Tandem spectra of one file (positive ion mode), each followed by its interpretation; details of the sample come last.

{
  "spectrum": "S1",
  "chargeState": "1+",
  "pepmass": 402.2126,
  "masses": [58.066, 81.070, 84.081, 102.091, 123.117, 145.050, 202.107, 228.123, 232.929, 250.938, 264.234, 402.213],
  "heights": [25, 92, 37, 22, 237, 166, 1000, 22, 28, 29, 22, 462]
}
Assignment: Ion C19H32NO8+, likely [M+H]+ of C19H31NO8; structure open. RT = 1.5 min.
Assigned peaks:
- m/z 402.213 C19H32NO8+ (precursor)
- m/z 202.107 C9H16NO4+
- m/z 145.050 C6H9O4+
- m/z 123.117 C9H15+
- m/z 81.070 C6H9+
Chance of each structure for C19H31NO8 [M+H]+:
- CC1(C)CC(OC(=O)CCC(=O)O)CC(C)(C)N1CCOC(=O)CCC(=O)O (in silico) (22%)
- none of these (78%)

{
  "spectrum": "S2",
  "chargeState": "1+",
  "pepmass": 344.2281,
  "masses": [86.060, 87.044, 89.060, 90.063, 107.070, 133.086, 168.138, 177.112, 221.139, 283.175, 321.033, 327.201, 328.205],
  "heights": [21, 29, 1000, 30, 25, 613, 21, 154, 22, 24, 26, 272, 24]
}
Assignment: C14H30O8, seen as [M+NH4]+; assigned to heptaethylene glycol, OCCOCCOCCOCCOCCOCCOCCO. Likely class: Organooxygen compounds. RT = 1.6 min.
Assigned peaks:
- m/z 327.201 C14H31O8+
- m/z 177.112 C8H17O4+
- m/z 133.086 C6H13O3+
- m/z 89.060 C4H9O2+
Chance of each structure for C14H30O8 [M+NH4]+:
- heptaethylene glycol, OCCOCCOCCOCCOCCOCCOCCO (96%)
- none of these (4%)

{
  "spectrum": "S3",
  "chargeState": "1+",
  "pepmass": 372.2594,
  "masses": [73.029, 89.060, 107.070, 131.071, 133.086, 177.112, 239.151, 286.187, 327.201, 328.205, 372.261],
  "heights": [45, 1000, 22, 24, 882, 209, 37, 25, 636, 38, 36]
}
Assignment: Ion C16H38NO8+, likely [M+NH4]+ of C16H34O8; structure open. Likely class: Organooxygen compounds. RT = 1.7 min.
Assigned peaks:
- m/z 372.261 C16H38NO8+ (precursor)
- m/z 327.201 C14H31O8+
- m/z 177.112 C8H17O4+
- m/z 133.086 C6H13O3+
- m/z 89.060 C4H9O2+
- m/z 73.029 C3H5O2+
Chance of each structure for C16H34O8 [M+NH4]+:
- CCOCCOCCOCCOCCOCCOCCOCCO (20%)
- none of these (80%)

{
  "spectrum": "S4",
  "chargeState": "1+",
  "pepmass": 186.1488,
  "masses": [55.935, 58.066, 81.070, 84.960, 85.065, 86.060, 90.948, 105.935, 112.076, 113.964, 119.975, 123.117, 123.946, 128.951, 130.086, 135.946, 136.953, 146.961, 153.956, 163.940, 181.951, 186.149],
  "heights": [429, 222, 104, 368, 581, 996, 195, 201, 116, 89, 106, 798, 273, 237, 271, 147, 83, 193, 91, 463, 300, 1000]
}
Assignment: The ion is C10H20NO2+. RT = 1.7 min.
Assigned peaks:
- m/z 186.149 C10H20NO2+ (precursor)
- m/z 130.086 C6H12NO2+
- m/z 123.117 C9H15+
- m/z 112.076 C6H10NO+
- m/z 86.060 C4H8NO+
- m/z 85.065 C5H9O+
- m/z 81.070 C6H9+
- m/z 58.066 C3H8N+

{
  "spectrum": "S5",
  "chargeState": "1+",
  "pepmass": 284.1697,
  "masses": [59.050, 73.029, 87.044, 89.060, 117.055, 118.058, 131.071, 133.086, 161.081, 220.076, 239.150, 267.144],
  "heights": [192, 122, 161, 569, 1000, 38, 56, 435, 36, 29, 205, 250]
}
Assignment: Ion C11H26NO7+, likely [M+NH4]+ of C11H22O7; structure open. RT = 1.7 min.
Assigned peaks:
- m/z 267.144 C11H23O7+
- m/z 239.150 C10H23O6+
- m/z 133.086 C6H13O3+
- m/z 131.071 C6H11O3+
- m/z 117.055 C5H9O3+
- m/z 89.060 C4H9O2+
- m/z 87.044 C4H7O2+
- m/z 73.029 C3H5O2+
- m/z 59.050 C3H7O+
Chance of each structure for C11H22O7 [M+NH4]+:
- O=COCCOCCOCCOCCOCCO (in silico) (13%)
- COC(=O)COCCOCCOCCOCCO (6%)
- none of these (81%)

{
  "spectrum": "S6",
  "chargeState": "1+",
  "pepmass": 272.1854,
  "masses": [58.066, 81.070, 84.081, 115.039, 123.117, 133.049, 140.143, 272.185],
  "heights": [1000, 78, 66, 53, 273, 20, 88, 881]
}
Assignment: Ion C14H26NO4+, likely [M+H]+ of C14H25NO4; structure open. Likely class: Fatty Acyls. RT = 1.7 min.
Assigned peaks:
- m/z 272.185 C14H26NO4+ (precursor)
- m/z 140.143 C9H18N+
- m/z 123.117 C9H15+
- m/z 115.039 C5H7O3+
- m/z 84.081 C5H10N+
- m/z 81.070 C6H9+
- m/z 58.066 C3H8N+
Chance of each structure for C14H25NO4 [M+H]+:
- COC(=O)CCC(=O)OC1CC(C)(C)NC(C)(C)C1 (25%)
- CC1(C)CC(OC(=O)CCCC(=O)O)CC(C)(C)N1 (23%)
- CC(CC(=O)OC1CC(C)(C)NC(C)(C)C1)C(=O)O (4%)
- none of these (48%)

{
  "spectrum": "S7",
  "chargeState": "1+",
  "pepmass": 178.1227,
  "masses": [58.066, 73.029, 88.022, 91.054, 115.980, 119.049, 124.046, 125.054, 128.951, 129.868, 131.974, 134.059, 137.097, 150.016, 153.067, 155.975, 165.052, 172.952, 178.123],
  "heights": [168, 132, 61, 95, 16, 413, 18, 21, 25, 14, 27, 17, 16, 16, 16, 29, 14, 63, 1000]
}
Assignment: The ion is C11H16NO+. RT = 1.7 min.
Assigned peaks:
- m/z 178.123 C11H16NO+ (precursor)
- m/z 119.049 C8H7O+
- m/z 91.054 C7H7+
- m/z 58.066 C3H8N+
Chance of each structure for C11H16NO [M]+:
- trimethyl(phenacyl)azanium, C[N+](C)(C)CC(=O)c1ccccc1 (40%)
- (2-formylphenyl)methyl-trimethylazanium, C[N+](C)(C)Cc1ccccc1C=O (14%)
- (3-formylphenyl)methyl-trimethylazanium, C[N+](C)(C)Cc1cccc(C=O)c1 (10%)
- (4-formylphenyl)methyl-trimethylazanium, C[N+](C)(C)Cc1ccc(C=O)cc1 (3%)
- none of these (33%)

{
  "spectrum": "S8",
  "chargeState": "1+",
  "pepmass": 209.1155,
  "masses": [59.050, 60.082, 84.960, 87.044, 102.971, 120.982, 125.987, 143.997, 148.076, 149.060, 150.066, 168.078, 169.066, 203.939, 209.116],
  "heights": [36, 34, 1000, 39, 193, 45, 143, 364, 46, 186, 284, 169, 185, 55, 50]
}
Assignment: No annotation. RT = 1.8 min

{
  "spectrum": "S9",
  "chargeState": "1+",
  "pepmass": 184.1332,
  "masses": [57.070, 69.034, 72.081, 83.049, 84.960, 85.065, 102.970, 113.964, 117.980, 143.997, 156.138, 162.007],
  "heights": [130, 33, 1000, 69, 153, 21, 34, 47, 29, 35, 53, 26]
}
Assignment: The ion is C10H18NO2+. Likely class: Carboxylic acids and derivatives. RT = 1.8 min.
Assigned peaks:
- m/z 156.138 C9H18NO+
- m/z 83.049 C5H7O+
- m/z 72.081 C4H10N+
- m/z 57.070 C4H9+

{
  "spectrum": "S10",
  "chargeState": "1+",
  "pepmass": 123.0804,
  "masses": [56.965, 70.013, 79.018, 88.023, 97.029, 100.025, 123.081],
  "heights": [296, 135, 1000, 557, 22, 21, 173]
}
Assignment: Ion C8H11O+, likely [M+H]+ of C8H10O; structure open. RT = 1.8 min.
Assigned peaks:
- m/z 123.081 C8H11O+ (precursor)
- m/z 79.018 C5H3O+

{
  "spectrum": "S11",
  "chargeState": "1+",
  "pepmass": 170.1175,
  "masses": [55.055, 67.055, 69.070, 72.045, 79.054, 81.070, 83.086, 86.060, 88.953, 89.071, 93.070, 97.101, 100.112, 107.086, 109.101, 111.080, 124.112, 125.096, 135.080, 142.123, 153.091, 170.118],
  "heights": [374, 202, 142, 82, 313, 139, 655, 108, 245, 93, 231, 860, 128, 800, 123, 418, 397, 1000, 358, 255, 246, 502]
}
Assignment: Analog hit: Azelaic acid | O=C(O)CCCCCCCC(=O)O | [M+H-H2O]+ | delta -0.9840 | +HN -O. (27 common, 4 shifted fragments) Ion formula C9H16NO2+. The link is tentative. RT = 1.9 min.
Assigned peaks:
- m/z 170.118 C9H16NO2+ (precursor)
- m/z 153.091 C9H13O2+
- m/z 135.080 C9H11O+
- m/z 125.096 C8H13O+
- m/z 124.112 C8H14N+
- m/z 111.080 C7H11O+
- m/z 107.086 C8H11+
- m/z 100.112 C6H14N+
- m/z 97.101 C7H13+
- m/z 93.070 C7H9+
- m/z 83.086 C6H11+
- m/z 81.070 C6H9+
- m/z 79.054 C6H7+
- m/z 72.045 C3H6NO+
- m/z 69.070 C5H9+
- m/z 67.055 C5H7+
- m/z 55.055 C4H7+

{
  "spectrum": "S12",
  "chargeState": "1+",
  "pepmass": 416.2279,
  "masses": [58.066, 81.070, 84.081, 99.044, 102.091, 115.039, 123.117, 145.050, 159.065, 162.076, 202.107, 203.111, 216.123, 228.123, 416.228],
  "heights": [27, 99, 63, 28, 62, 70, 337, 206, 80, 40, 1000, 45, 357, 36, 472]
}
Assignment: Ion C20H34NO8+, likely [M+H]+ of C20H33NO8; structure open. RT = 1.9 min.
Assigned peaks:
- m/z 416.228 C20H34NO8+ (precursor)
- m/z 216.123 C10H18NO4+
- m/z 202.107 C9H16NO4+
- m/z 159.065 C7H11O4+
- m/z 145.050 C6H9O4+
- m/z 123.117 C9H15+
- m/z 115.039 C5H7O3+
- m/z 102.091 C5H12NO+
- m/z 84.081 C5H10N+
- m/z 81.070 C6H9+

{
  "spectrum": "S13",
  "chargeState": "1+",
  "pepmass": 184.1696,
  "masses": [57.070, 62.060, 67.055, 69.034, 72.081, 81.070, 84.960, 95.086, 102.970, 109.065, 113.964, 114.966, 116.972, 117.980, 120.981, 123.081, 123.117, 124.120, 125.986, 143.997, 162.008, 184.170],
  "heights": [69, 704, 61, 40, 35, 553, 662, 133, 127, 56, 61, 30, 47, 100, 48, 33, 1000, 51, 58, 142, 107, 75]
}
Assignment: The ion is C11H22NO+. RT = 1.9 min.
Assigned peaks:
- m/z 184.170 C11H22NO+ (precursor)
- m/z 123.117 C9H15+
- m/z 95.086 C7H11+
- m/z 81.070 C6H9+
- m/z 67.055 C5H7+
- m/z 62.060 C2H8NO+
- m/z 57.070 C4H9+

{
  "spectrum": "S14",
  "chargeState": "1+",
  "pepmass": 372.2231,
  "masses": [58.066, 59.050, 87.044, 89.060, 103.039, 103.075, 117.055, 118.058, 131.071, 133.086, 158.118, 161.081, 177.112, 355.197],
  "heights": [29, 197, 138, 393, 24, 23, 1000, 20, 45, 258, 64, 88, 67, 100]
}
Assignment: The ion is C15H34NO9+. Likely class: Carboxylic acids and derivatives. RT = 2.0 min.
Assigned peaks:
- m/z 355.197 C15H31O9+
- m/z 177.112 C8H17O4+
- m/z 161.081 C7H13O4+
- m/z 158.118 C8H16NO2+
- m/z 133.086 C6H13O3+
- m/z 131.071 C6H11O3+
- m/z 117.055 C5H9O3+
- m/z 89.060 C4H9O2+
- m/z 87.044 C4H7O2+
- m/z 59.050 C3H7O+

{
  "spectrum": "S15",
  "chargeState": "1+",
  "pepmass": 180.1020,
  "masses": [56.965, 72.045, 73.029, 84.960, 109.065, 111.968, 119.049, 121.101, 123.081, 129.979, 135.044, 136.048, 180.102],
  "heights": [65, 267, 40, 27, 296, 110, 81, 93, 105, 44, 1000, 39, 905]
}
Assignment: Ion C10H14NO2+, likely [M+H]+ of C10H13NO2; structure open. RT = 2.0 min.
Assigned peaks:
- m/z 180.102 C10H14NO2+ (precursor)
- m/z 135.044 C8H7O2+
- m/z 123.081 C8H11O+
- m/z 121.101 C9H13+
- m/z 119.049 C8H7O+
- m/z 109.065 C7H9O+
- m/z 72.045 C3H6NO+
Chance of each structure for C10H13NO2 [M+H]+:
- N-ethyl-4-methoxybenzamide, CCNC(=O)c1ccc(OC)cc1 (38%)
- 4-ethoxy-2-methylbenzamide, CCOc1ccc(C(N)=O)c(C)c1 (4%)
- none of these (58%)

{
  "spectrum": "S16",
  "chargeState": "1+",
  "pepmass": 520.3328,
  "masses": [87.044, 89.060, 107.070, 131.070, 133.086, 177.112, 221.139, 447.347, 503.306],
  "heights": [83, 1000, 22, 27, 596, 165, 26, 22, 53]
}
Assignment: Level 2: undecaethylene glycol | C22H46O12 | [M+NH4]+ | OCCOCCOCCOCCOCCOCCOCCOCCOCCOCCOCCO. RT = 2.0 min.
Assigned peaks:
- m/z 503.306 C22H47O12+
- m/z 221.139 C10H21O5+
- m/z 177.112 C8H17O4+
- m/z 133.086 C6H13O3+
- m/z 131.070 C6H11O3+
- m/z 89.060 C4H9O2+
- m/z 87.044 C4H7O2+

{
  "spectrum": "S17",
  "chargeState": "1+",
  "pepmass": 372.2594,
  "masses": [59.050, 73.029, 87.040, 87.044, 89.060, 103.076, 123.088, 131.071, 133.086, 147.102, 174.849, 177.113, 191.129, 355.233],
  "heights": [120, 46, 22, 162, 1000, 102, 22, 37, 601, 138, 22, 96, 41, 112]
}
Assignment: Ion C16H38NO8+, likely [M+NH4]+ of C16H34O8; structure open. RT = 2.0 min.
Assigned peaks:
- m/z 355.233 C16H35O8+
- m/z 191.129 C9H19O4+
- m/z 177.113 C8H17O4+
- m/z 147.102 C7H15O3+
- m/z 133.086 C6H13O3+
- m/z 103.076 C5H11O2+
- m/z 89.060 C4H9O2+
- m/z 87.044 C4H7O2+
- m/z 73.029 C3H5O2+
- m/z 59.050 C3H7O+
Chance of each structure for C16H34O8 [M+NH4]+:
- COCCOCCOCCOCCOCCOCCOCCOC (8%)
- CC(O)COC(C)COCCOCCOCCOCCOCCO (in silico) (6%)
- OCCCOCCOCCOCCOCCOCCOCCCO (4%)
- none of these (82%)

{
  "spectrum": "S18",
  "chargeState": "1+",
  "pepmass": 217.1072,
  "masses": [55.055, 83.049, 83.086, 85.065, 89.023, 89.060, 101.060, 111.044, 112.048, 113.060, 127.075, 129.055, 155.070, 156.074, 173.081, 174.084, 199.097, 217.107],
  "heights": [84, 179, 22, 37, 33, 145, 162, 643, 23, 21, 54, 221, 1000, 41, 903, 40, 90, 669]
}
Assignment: The ion is C10H17O5+. RT = 2.1 min.
Assigned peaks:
- m/z 217.107 C10H17O5+ (precursor)
- m/z 199.097 C10H15O4+
- m/z 173.081 C8H13O4+
- m/z 155.070 C8H11O3+
- m/z 129.055 C6H9O3+
- m/z 127.075 C7H11O2+
- m/z 111.044 C6H7O2+
- m/z 101.060 C5H9O2+
- m/z 89.060 C4H9O2+
- m/z 83.049 C5H7O+
- m/z 55.055 C4H7+

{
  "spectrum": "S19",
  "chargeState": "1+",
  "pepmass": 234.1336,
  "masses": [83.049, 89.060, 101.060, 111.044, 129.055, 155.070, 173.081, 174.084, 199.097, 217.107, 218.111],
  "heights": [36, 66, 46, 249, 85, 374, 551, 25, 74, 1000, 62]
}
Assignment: The ion is C10H20NO5+. RT = 2.1 min.
Assigned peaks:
- m/z 217.107 C10H17O5+
- m/z 199.097 C10H15O4+
- m/z 173.081 C8H13O4+
- m/z 155.070 C8H11O3+
- m/z 129.055 C6H9O3+
- m/z 111.044 C6H7O2+
- m/z 101.060 C5H9O2+
- m/z 89.060 C4H9O2+

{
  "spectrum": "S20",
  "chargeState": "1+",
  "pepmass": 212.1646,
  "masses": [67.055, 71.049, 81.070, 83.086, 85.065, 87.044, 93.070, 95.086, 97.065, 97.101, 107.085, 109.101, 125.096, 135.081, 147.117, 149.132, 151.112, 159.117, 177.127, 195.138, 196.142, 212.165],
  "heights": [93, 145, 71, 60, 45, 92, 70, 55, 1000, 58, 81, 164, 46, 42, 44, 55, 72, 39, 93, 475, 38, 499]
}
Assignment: The ion is C12H22NO2+. RT = 2.1 min.
Assigned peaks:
- m/z 212.165 C12H22NO2+ (precursor)
- m/z 195.138 C12H19O2+
- m/z 177.127 C12H17O+
- m/z 151.112 C10H15O+
- m/z 149.132 C11H17+
- m/z 147.117 C11H15+
- m/z 135.081 C9H11O+
- m/z 125.096 C8H13O+
- m/z 109.101 C8H13+
- m/z 107.085 C8H11+
- m/z 97.101 C7H13+
- m/z 97.065 C6H9O+
- m/z 95.086 C7H11+
- m/z 93.070 C7H9+
- m/z 87.044 C4H7O2+
- m/z 85.065 C5H9O+
- m/z 83.086 C6H11+
- m/z 81.070 C6H9+
- m/z 71.049 C4H7O+
- m/z 67.055 C5H7+

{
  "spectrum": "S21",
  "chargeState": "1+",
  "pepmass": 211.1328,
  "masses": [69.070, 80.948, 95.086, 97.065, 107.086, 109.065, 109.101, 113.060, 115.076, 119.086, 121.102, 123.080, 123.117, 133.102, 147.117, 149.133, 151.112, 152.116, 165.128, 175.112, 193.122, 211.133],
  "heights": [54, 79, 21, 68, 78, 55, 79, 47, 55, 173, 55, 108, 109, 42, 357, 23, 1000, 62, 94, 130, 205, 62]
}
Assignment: Ion C12H19O3+, likely [M+H]+ of C12H18O3; structure open. RT = 2.1 min.
Assigned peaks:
- m/z 211.133 C12H19O3+ (precursor)
- m/z 193.122 C12H17O2+
- m/z 175.112 C12H15O+
- m/z 165.128 C11H17O+
- m/z 151.112 C10H15O+
- m/z 147.117 C11H15+
- m/z 133.102 C10H13+
- m/z 123.117 C9H15+
- m/z 123.080 C8H11O+
- m/z 121.102 C9H13+
- m/z 119.086 C9H11+
- m/z 115.076 C6H11O2+
- m/z 113.060 C6H9O2+
- m/z 109.101 C8H13+
- m/z 109.065 C7H9O+
- m/z 107.086 C8H11+
- m/z 97.065 C6H9O+
- m/z 69.070 C5H9+

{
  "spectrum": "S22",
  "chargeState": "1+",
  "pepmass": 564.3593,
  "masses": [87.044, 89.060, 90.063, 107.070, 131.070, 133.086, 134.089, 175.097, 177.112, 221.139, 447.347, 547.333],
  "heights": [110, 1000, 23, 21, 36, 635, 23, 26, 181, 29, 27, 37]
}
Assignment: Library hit: dodecaethylene glycol; C24H50O13; [M+NH4]+; OCCOCCOCCOCCOCCOCCOCCOCCOCCOCCOCCOCCO. Stereochemistry is not determined. RT = 2.1 min.
Assigned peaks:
- m/z 547.333 C24H51O13+
- m/z 221.139 C10H21O5+
- m/z 177.112 C8H17O4+
- m/z 175.097 C8H15O4+
- m/z 133.086 C6H13O3+
- m/z 131.070 C6H11O3+
- m/z 89.060 C4H9O2+
- m/z 87.044 C4H7O2+

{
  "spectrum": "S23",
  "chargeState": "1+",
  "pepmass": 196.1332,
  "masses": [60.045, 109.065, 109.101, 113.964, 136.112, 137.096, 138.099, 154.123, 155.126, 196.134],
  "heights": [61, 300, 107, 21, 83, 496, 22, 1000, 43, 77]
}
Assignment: The ion is C11H18NO2+. RT = 2.1 min.
Assigned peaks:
- m/z 196.134 C11H18NO2+ (precursor)
- m/z 154.123 C9H16NO+
- m/z 137.096 C9H13O+
- m/z 136.112 C9H14N+
- m/z 109.101 C8H13+
- m/z 109.065 C7H9O+
- m/z 60.045 C2H6NO+

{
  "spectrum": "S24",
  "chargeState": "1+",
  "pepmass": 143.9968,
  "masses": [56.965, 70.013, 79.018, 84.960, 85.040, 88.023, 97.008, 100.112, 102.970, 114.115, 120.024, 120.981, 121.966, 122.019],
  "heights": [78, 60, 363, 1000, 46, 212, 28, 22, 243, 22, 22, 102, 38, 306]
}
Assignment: Unknown. RT = 2.1 min

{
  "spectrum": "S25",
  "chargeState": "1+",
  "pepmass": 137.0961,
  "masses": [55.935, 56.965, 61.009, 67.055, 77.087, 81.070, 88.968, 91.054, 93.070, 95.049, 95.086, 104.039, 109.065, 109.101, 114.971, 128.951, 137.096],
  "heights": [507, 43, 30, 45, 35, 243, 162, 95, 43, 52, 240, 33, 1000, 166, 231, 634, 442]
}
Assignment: The ion is C9H13O+. RT = 2.1 min.
Assigned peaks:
- m/z 137.096 C9H13O+ (precursor)
- m/z 109.101 C8H13+
- m/z 109.065 C7H9O+
- m/z 95.086 C7H11+
- m/z 95.049 C6H7O+
- m/z 93.070 C7H9+
- m/z 91.054 C7H7+
- m/z 81.070 C6H9+
- m/z 67.055 C5H7+

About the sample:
Source given for the study: environmental samples
Instrument: Q Exactive
Study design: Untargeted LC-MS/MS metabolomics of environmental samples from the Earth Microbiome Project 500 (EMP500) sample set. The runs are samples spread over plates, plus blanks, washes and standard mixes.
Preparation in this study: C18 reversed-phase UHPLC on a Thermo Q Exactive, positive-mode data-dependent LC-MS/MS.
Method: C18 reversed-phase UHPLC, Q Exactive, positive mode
Dataset: EMP 500 Metabolomics
